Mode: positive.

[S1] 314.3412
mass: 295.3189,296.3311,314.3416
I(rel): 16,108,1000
annotation: -,C20H42N+ (H2O lost),C20H44NO+ (precursor)
Result: Ion formula C20H44NO+; adduct and structure open. Confidence 0.99. It comes off at 50.5 min.

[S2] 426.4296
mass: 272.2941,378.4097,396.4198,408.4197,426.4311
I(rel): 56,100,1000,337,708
annotation: C17H38NO+,C26H52N+ (CH4O2 lost),C26H54NO+ (CH2O lost),C27H54NO+ (H2O lost),C27H56NO2+ (precursor)
Result: Ion C27H56NO2+, likely [M+H]+ of C27H55NO2; structure open. Confidence 0.94. It comes off at 50.8 min.

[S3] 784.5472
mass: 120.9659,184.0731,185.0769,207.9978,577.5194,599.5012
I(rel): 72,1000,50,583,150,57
annotation: -,C5H15NO4P+,-,-,C37H69O4+,C39H67O4+
Result: Ion C43H79NO9P+, likely [M+H]+ of C43H78NO9P; structure open. Confidence 0.95. It comes off at 50.8 min.

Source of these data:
Species: Homo sapiens
Acquired on: LTQ Orbitrap Velos
Sample: material: primary human airway epithelial cells; time: 12 h; treatment: mock infection; method: lipidomics LC-MS/MS positive mode, HSS T3 column, LTQ Orbitrap Velos
Dataset: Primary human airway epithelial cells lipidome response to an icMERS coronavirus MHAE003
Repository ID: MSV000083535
